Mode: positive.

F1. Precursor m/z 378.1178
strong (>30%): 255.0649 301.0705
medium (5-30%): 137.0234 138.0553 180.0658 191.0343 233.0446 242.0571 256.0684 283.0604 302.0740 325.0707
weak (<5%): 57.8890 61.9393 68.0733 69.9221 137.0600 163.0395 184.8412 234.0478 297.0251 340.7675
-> Composition C18H20NO8+; not identified further. (p = 0.99). It comes off at 2.1 min.
Peak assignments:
- 137.0234 C7H5O3+
- 163.0395 C9H7O3+
- 180.0658 C9H10NO3+
- 191.0343 C10H7O4+
- 233.0446 C12H9O5+
- 255.0649 C15H11O4+
- 283.0604 C16H11O5+ loss of C2H9NO3
- 301.0705 C16H13O6+ loss of C2H7NO2
- 325.0707 C18H13O6+ loss of 2 H2O + NH3

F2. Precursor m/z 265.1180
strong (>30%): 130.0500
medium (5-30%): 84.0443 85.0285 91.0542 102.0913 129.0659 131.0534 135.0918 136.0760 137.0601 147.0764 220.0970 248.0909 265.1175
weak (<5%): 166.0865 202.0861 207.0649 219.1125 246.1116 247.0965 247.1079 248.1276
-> C13H16N2O4, [M+H]+: Phenylacetylglutamine or an isomer (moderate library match). c1cccc(CC(O)=NC(CCC(=N)O)C(=O)O)c1. Class: Organic acids and derivatives / Carboxylic acids and derivatives. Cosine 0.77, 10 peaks. It comes off at 2.1 min.
Peak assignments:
- 84.0443 C4H6NO+
- 91.0542 C7H7+
- 129.0659 C5H9N2O2+
- 130.0500 C5H8NO3+
- 136.0760 C8H10NO+
- 147.0764 C5H11N2O3+
- 219.1125 C12H15N2O2+ loss of CH2O2
- 247.1079 C13H15N2O3+ loss of H2O
- 248.0909 C13H14NO4+ loss of NH3
- 265.1175 precursor

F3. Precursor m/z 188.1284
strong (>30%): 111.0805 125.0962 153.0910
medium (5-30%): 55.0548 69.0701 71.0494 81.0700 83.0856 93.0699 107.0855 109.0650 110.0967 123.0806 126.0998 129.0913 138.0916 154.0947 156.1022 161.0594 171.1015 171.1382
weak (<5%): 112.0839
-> Likely formula C9H14O3 ([M+NH4]+, ion C9H18NO3+). Likely class: Lactones. (p = 0.92). It comes off at 2.4 min.
Candidates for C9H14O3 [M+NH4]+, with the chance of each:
- 6% 5-acetyl-4,4,5-trimethyloxolan-2-one, CC(=O)C1(C)OC(=O)CC1(C)C
- 4% 7-acetyl-7-methyloxepan-2-one, CC(=O)C1(C)CCCCC(=O)O1
- 90% something else
Peak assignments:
- 55.0548 C4H7+
- 69.0701 C5H9+
- 71.0494 C4H7O+
- 81.0700 C6H9+
- 83.0856 C6H11+
- 93.0699 C7H9+ loss of C2H9NO3
- 107.0855 C8H11+ loss of CH7NO3
- 109.0650 C7H9O+ loss of C2H9NO2
- 111.0805 C7H11O+ loss of C2H7NO2
- 123.0806 C8H11O+ loss of CH7NO2
- 125.0962 C8H13O+ loss of CH5NO2
- 129.0913 C7H13O2+ loss of C2H5NO
- 153.0910 C9H13O2+ loss of H2O + NH3
- 156.1022 C8H14NO2+ loss of CH4O
- 171.1015 C9H15O3+ loss of NH3

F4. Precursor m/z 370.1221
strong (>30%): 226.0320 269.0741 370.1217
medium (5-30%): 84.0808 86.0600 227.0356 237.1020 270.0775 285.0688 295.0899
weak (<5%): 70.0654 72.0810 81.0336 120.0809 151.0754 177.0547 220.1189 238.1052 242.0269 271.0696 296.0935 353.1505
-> Likely formula C19H19N3O3S ([M+H]+, ion C19H20N3O3S+). Likely class: Benzothiazepines. (p = 0.93). It comes off at 2.5 min.
Candidates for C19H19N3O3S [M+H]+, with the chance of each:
- 20% O=C(O)CN1CCN(C2=Nc3ccc(O)cc3Sc3ccccc32)CC1 (in silico)
- 80% something else
Peak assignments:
- 81.0336 C5H5O+
- 84.0808 C5H10N+
- 86.0600 C4H8NO+
- 226.0320 C13H8NOS+
- 237.1020 C15H13N2O+
- 242.0269 C13H8NO2S+
- 269.0741 C15H13N2OS+
- 285.0688 C15H13N2O2S+ loss of C4H7NO
- 295.0899 C17H15N2OS+ loss of C2H5NO2
- 370.1217 precursor

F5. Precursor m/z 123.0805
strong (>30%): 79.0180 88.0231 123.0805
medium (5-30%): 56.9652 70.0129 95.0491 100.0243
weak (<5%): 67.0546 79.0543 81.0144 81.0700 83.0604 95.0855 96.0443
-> Likely formula C8H10O ([M+H]+, ion C8H11O+). (p = 0.99). It comes off at 3.0 min.
Peak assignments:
- 79.0180 C5H3O+ loss of C3H8
- 95.0491 C6H7O+ loss of C2H4
- 123.0805 precursor

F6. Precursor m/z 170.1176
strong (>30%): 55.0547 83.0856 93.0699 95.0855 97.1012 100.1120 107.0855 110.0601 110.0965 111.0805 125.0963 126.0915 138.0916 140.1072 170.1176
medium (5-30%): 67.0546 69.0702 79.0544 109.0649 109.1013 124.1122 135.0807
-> Composition C9H16NO2+; not identified further. (p = 0.97). It comes off at 2.5 min.
Peak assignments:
- 55.0547 C4H7+
- 67.0546 C5H7+
- 69.0702 C5H9+
- 79.0544 C6H7+ loss of C3H9NO2
- 83.0856 C6H11+ loss of C3H5NO2
- 93.0699 C7H9+ loss of C2H7NO2
- 95.0855 C7H11+ loss of C2H5NO2
- 97.1012 C7H13+ loss of C2H3NO2
- 100.1120 C6H14N+ loss of C3H2O2
- 107.0855 C8H11+ loss of CH5NO2
- 109.0649 C7H9O+ loss of C2H7NO
- 109.1013 C8H13+ loss of CH3NO2
- 110.0601 C6H8NO+ loss of C3H8O
- 110.0965 C7H12N+ loss of C2H4O2
- 111.0805 C7H11O+ loss of C2H5NO
- 124.1122 C8H14N+ loss of CH2O2
- 125.0963 C8H13O+ loss of CH3NO
- 126.0915 C7H12NO+ loss of C2H4O
- 135.0807 C9H11O+ loss of H2O + NH3
- 138.0916 C8H12NO+ loss of CH4O
- 140.1072 C8H14NO+ loss of CH2O
- 170.1176 precursor

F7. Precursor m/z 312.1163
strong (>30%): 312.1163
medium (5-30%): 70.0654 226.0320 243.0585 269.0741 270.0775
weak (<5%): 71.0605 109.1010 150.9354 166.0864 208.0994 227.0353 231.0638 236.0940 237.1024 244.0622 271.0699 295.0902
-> Likely formula C17H17N3OS ([M+H]+, ion C17H18N3OS+). Likely class: Benzothiazepines. (p = 0.97). It comes off at 1.8 min.
Candidates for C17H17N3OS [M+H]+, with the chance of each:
- 55% 6-piperazin-1-ylbenzo[b][1,4]benzothiazepin-2-ol, Oc1ccc2c(c1)Sc1ccccc1C(N1CCNCC1)=N2
- 5% 6-piperazin-1-ylbenzo[b][1,4]benzothiazepin-9-ol, Oc1ccc2c(c1)Sc1ccccc1N=C2N1CCNCC1
- 40% something else
Peak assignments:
- 70.0654 C4H8N+
- 226.0320 C13H8NOS+ loss of C4H10N2
- 237.1024 C15H13N2O+ loss of C2H5NS
- 243.0585 C13H11N2OS+ loss of C4H7N
- 269.0741 C15H13N2OS+ loss of C2H5N
- 295.0902 C17H15N2OS+ loss of NH3
- 312.1163 precursor

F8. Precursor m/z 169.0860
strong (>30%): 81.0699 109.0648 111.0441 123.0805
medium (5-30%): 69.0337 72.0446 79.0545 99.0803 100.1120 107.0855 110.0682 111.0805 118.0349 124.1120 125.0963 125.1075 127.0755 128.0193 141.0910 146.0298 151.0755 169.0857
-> Likely formula C9H12O3 ([M+H]+, ion C9H13O3+). (p = 0.79). It comes off at 2.1 min.
Candidates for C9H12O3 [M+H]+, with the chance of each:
- 13% 3-methyl-2-(3-oxobutyl)-2H-furan-5-one, CC(=O)CCC1OC(=O)C=C1C
- 5% 3,5-dimethyl-5-(2-oxopropyl)furan-2-one, CC(=O)CC1(C)C=C(C)C(=O)O1
- 4% CC(=O)CCC1=C(C)COC1=O (in silico)
- 78% something else
Peak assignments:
- 69.0337 C4H5O+
- 79.0545 C6H7+ loss of C3H6O3
- 81.0699 C6H9+ loss of C3H4O3
- 99.0803 C6H11O+ loss of C3H2O2
- 107.0855 C8H11+ loss of CH2O3
- 109.0648 C7H9O+ loss of C2H4O2
- 111.0441 C6H7O2+ loss of C3H6O
- 111.0805 C7H11O+ loss of C2H2O2
- 123.0805 C8H11O+ loss of CH2O2
- 125.0963 C8H13O+ loss of CO2
- 127.0755 C7H11O2+ loss of C2H2O
- 141.0910 C8H13O2+ loss of CO
- 151.0755 C9H11O2+ loss of H2O
- 169.0857 precursor

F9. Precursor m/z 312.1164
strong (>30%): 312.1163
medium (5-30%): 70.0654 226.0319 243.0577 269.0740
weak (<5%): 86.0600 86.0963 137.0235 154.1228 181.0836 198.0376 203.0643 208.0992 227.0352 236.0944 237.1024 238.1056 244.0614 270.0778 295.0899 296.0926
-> Composition C17H18N3OS+; not identified further. Likely class: Benzothiazepines. (p = 1.00). It comes off at 2.6 min.
Peak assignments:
- 70.0654 C4H8N+
- 86.0963 C5H12N+
- 198.0376 C12H8NS+
- 226.0319 C13H8NOS+ loss of C4H10N2
- 236.0944 C15H12N2O+•
- 237.1024 C15H13N2O+ loss of C2H5NS
- 269.0740 C15H13N2OS+ loss of C2H5N
- 295.0899 C17H15N2OS+ loss of NH3
- 312.1163 precursor

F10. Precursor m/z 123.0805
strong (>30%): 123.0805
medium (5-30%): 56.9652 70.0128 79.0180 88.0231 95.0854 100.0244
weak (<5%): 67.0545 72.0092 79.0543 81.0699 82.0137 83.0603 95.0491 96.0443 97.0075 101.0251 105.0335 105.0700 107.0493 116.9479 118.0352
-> Likely formula C8H10O ([M+H]+, ion C8H11O+). (p = 0.95). It comes off at 2.0 min.
Peak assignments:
- 67.0545 C5H7+ loss of C3H4O
- 79.0180 C5H3O+ loss of C3H8
- 79.0543 C6H7+ loss of C2H4O
- 81.0699 C6H9+ loss of C2H2O
- 95.0491 C6H7O+ loss of C2H4
- 95.0854 C7H11+ loss of CO
- 105.0700 C8H9+ loss of H2O
- 107.0493 C7H7O+ loss of CH4
- 123.0805 precursor

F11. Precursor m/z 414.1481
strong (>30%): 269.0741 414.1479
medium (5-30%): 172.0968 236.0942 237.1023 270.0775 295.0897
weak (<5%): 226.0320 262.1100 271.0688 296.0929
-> Likely formula C21H23N3O4S ([M+H]+, ion C21H24N3O4S+). Likely class: Benzothiazepines. (p = 0.98). It comes off at 2.8 min.
Candidates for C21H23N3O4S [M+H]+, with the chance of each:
- 17% O=C(O)COCCN1CCN(C2=Nc3ccc(O)cc3Sc3ccccc32)CC1 (in silico)
- 83% something else
Peak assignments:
- 172.0968 C8H14NO3+
- 237.1023 C15H13N2O+
- 269.0741 C15H13N2OS+
- 295.0897 C17H15N2OS+
- 414.1479 precursor

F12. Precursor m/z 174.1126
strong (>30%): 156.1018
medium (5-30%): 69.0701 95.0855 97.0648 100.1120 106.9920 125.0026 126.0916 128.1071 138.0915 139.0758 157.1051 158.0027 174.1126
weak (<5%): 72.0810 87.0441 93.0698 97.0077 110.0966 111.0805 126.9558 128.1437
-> Likely formula C8H15NO3 ([M+H]+, ion C8H16NO3+). (p = 0.79). It comes off at 2.1 min.
Candidates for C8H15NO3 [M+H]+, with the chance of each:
- 10% 8-amino-3-oxooctanoic acid, NCCCCCC(=O)CC(=O)O
- 90% something else
Peak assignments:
- 69.0701 C5H9+
- 95.0855 C7H11+ loss of CH5NO3
- 97.0648 C6H9O+ loss of C2H7NO2
- 100.1120 C6H14N+ loss of C2H2O3
- 110.0966 C7H12N+ loss of CH2O2 + H2O
- 126.0916 C7H12NO+ loss of CH4O2
- 128.1071 C7H14NO+ loss of CH2O2
- 138.0915 C8H12NO+ loss of 2 H2O
- 139.0758 C8H11O2+ loss of H2O + NH3
- 156.1018 C8H14NO2+ loss of H2O
- 174.1126 precursor

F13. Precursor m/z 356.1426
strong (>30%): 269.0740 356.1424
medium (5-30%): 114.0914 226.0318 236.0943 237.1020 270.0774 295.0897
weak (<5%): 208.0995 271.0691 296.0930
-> Likely formula C19H21N3O2S ([M+H]+, ion C19H22N3O2S+). Likely class: Benzothiazepines. (p = 0.99). It comes off at 2.0 min.
Candidates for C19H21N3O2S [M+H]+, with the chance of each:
- 14% OCCN1CCN(C2=Nc3ccc(O)cc3Sc3ccccc32)CC1 (in silico)
- 86% something else
Peak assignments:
- 114.0914 C6H12NO+
- 226.0318 C13H8NOS+
- 237.1020 C15H13N2O+
- 269.0740 C15H13N2OS+ loss of C4H9NO
- 295.0897 C17H15N2OS+ loss of C2H7NO
- 356.1424 precursor

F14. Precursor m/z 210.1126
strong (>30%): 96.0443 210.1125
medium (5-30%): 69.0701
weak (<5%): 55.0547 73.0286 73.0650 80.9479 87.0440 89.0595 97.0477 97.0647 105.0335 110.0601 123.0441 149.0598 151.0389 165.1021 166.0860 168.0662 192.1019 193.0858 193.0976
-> Best ion formula, uncertain: C11H16NO3+. (p = 0.58). It comes off at 1.6 min.
Peak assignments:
- 69.0701 C5H9+
- 73.0286 C3H5O2+
- 73.0650 C4H9O+
- 96.0443 C5H6NO+
- 149.0598 C9H9O2+ loss of C2H7NO
- 210.1125 precursor

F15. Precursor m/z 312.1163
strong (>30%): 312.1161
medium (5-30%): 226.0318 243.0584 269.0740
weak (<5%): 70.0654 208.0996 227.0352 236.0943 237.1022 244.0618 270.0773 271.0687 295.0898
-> Likely formula C17H17N3OS ([M+H]+, ion C17H18N3OS+). Likely class: Benzothiazepines. (p = 0.99). It comes off at 1.6 min.
Candidates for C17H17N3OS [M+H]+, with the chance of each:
- 56% 6-piperazin-1-ylbenzo[b][1,4]benzothiazepin-2-ol, Oc1ccc2c(c1)Sc1ccccc1C(N1CCNCC1)=N2
- 5% 6-piperazin-1-ylbenzo[b][1,4]benzothiazepin-9-ol, Oc1ccc2c(c1)Sc1ccccc1N=C2N1CCNCC1
- 39% something else
Peak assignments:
- 70.0654 C4H8N+
- 226.0318 C13H8NOS+ loss of C4H10N2
- 237.1022 C15H13N2O+ loss of C2H5NS
- 243.0584 C13H11N2OS+ loss of C4H7N
- 269.0740 C15H13N2OS+ loss of C2H5N
- 295.0898 C17H15N2OS+ loss of NH3
- 312.1161 precursor

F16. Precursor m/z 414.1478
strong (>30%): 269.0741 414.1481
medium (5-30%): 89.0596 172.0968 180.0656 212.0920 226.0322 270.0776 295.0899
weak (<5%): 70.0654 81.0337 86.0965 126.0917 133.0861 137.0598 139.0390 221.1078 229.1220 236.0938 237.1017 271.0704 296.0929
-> Likely formula C21H23N3O4S ([M+H]+, ion C21H24N3O4S+). Likely class: Benzothiazepines. (p = 0.94). It comes off at 3.2 min.
Candidates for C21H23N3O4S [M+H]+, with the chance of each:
- 17% O=C(O)COCCN1CCN(C2=Nc3ccc(O)cc3Sc3ccccc32)CC1 (in silico)
- 83% something else
Peak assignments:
- 172.0968 C8H14NO3+
- 180.0656 C9H10NO3+
- 212.0920 C10H14NO4+
- 226.0322 C13H8NOS+
- 237.1017 C15H13N2O+
- 269.0741 C15H13N2OS+
- 295.0899 C17H15N2OS+
- 414.1481 precursor

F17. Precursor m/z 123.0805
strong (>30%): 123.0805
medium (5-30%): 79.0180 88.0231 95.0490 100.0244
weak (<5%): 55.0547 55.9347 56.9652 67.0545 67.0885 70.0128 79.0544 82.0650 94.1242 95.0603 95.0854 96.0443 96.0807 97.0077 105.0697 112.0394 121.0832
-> Likely formula C8H10O ([M+H]+, ion C8H11O+). (p = 0.93). It comes off at 1.8 min.
Peak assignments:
- 55.0547 C4H7+ loss of C4H4O
- 67.0545 C5H7+ loss of C3H4O
- 79.0180 C5H3O+ loss of C3H8
- 79.0544 C6H7+ loss of C2H4O
- 95.0490 C6H7O+ loss of C2H4
- 95.0854 C7H11+ loss of CO
- 105.0697 C8H9+ loss of H2O
- 123.0805 precursor

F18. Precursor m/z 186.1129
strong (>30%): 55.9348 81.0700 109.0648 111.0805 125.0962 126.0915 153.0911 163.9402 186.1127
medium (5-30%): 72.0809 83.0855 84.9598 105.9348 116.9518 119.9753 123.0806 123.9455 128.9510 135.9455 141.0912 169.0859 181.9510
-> Composition C9H16NO3+; not identified further. (p = 0.93). It comes off at 2.7 min.
Peak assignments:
- 72.0809 C4H10N+
- 81.0700 C6H9+
- 83.0855 C6H11+
- 109.0648 C7H9O+ loss of C2H7NO2
- 111.0805 C7H11O+ loss of C2H5NO2
- 123.0806 C8H11O+ loss of CH5NO2
- 125.0962 C8H13O+ loss of CH3NO2
- 126.0915 C7H12NO+ loss of C2H4O2
- 141.0912 C8H13O2+ loss of CH3NO
- 169.0859 C9H13O3+ loss of NH3
- 186.1127 precursor

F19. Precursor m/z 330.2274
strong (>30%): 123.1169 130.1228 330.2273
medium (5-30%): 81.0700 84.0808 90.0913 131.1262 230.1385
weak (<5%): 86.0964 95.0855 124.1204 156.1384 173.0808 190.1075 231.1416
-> Likely formula C17H31NO5 ([M+H]+, ion C17H32NO5+). (p = 0.98). It comes off at 2.4 min.
Peak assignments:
- 81.0700 C6H9+
- 84.0808 C5H10N+
- 90.0913 C4H12NO+
- 123.1169 C9H15+
- 130.1228 C7H16NO+
- 156.1384 C9H18NO+
- 230.1385 C11H20NO4+
- 330.2273 precursor

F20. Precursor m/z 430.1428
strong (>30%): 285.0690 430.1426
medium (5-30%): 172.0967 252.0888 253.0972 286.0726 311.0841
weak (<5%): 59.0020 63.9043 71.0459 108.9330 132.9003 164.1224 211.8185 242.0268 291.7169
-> Likely formula C21H23N3O5S ([M+H]+, ion C21H24N3O5S+). Likely class: Benzothiazepines. (p = 0.90). It comes off at 2.0 min.
Peak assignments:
- 172.0967 C8H14NO3+
- 252.0888 C15H12N2O2+•
- 253.0972 C15H13N2O2+
- 285.0690 C15H13N2O2S+
- 311.0841 C17H15N2O2S+
- 430.1426 precursor

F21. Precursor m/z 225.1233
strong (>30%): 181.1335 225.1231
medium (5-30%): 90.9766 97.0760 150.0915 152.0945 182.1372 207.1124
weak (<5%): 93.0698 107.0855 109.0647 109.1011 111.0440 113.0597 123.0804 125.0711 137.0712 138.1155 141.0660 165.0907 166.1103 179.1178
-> Likely formula C11H16N2O3 ([M+H]+, ion C11H17N2O3+). (p = 0.95). It comes off at 2.8 min.
Peak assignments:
- 97.0760 C5H9N2+
- 109.0647 C7H9O+
- 109.1011 C8H13+
- 113.0597 C6H9O2+
- 123.0804 C8H11O+
- 137.0712 C7H9N2O+ loss of C4H8O2
- 150.0915 C9H12NO+ loss of C2H5NO2
- 152.0945 C8H12N2O+•
- 165.0907 C10H13O2+ loss of CH4N2O
- 179.1178 C10H15N2O+ loss of CH2O2
- 181.1335 C10H17N2O+ loss of CO2
- 207.1124 C11H15N2O2+ loss of H2O
- 225.1231 precursor

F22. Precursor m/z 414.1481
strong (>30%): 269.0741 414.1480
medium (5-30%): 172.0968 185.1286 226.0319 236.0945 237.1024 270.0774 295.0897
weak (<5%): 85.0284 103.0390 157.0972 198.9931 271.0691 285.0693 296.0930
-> Likely formula C21H23N3O4S ([M+H]+, ion C21H24N3O4S+). Likely class: Benzothiazepines. (p = 0.97). It comes off at 2.4 min.
Candidates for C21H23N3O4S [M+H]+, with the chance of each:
- 17% O=C(O)COCCN1CCN(C2=Nc3ccc(O)cc3Sc3ccccc32)CC1 (in silico)
- 83% something else
Peak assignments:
- 172.0968 C8H14NO3+
- 185.1286 C9H17N2O2+
- 226.0319 C13H8NOS+
- 237.1024 C15H13N2O+
- 269.0741 C15H13N2OS+
- 285.0693 C15H13N2O2S+
- 295.0897 C17H15N2OS+
- 414.1480 precursor

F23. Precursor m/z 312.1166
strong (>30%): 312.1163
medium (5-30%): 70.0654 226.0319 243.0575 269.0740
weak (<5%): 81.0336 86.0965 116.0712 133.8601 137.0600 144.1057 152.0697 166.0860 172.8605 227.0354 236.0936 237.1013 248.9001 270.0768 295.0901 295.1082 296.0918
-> Likely formula C17H17N3OS ([M+H]+, ion C17H18N3OS+). Likely class: Benzothiazepines. (p = 0.95). It comes off at 2.1 min.
Candidates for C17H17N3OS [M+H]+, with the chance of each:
- 54% 6-piperazin-1-ylbenzo[b][1,4]benzothiazepin-2-ol, Oc1ccc2c(c1)Sc1ccccc1C(N1CCNCC1)=N2
- 5% 6-piperazin-1-ylbenzo[b][1,4]benzothiazepin-9-ol, Oc1ccc2c(c1)Sc1ccccc1N=C2N1CCNCC1
- 41% something else
Peak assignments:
- 70.0654 C4H8N+
- 81.0336 C5H5O+
- 86.0965 C5H12N+
- 226.0319 C13H8NOS+ loss of C4H10N2
- 269.0740 C15H13N2OS+ loss of C2H5N
- 295.0901 C17H15N2OS+ loss of NH3
- 312.1163 precursor

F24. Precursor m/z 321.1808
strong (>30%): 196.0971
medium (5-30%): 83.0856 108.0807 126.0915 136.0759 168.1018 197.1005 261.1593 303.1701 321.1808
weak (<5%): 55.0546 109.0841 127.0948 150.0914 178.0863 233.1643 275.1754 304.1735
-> Best ion formula, uncertain: C17H25N2O4+. (p = 0.81). It comes off at 2.9 min.
Peak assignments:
- 55.0546 C4H7+
- 83.0856 C6H11+
- 108.0807 C7H10N+
- 126.0915 C7H12NO+
- 136.0759 C8H10NO+
- 168.1018 C9H14NO2+
- 178.0863 C10H12NO2+
- 196.0971 C10H14NO3+
- 233.1643 C14H21N2O+ loss of C3H4O3
- 261.1593 C15H21N2O2+ loss of C2H4O2
- 303.1701 C17H23N2O3+ loss of H2O
- 321.1808 precursor

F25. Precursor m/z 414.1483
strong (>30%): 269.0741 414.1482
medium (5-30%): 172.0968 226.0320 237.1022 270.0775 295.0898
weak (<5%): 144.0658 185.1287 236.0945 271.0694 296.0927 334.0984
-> Likely formula C21H23N3O4S ([M+H]+, ion C21H24N3O4S+). Likely class: Benzothiazepines. (p = 0.97). It comes off at 2.6 min.
Candidates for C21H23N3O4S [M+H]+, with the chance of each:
- 17% O=C(O)COCCN1CCN(C2=Nc3ccc(O)cc3Sc3ccccc32)CC1 (in silico)
- 83% something else
Peak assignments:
- 144.0658 C6H10NO3+
- 172.0968 C8H14NO3+
- 226.0320 C13H8NOS+
- 237.1022 C15H13N2O+
- 269.0741 C15H13N2OS+
- 295.0898 C17H15N2OS+
- 414.1482 precursor

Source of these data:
Organism: Homo sapiens
Acquired on: Q Exactive
Material: stool
Method: positive mode, Q Exactive
Clinical group: schizophrenia
Project: Schizophrenia and aging study
Accession: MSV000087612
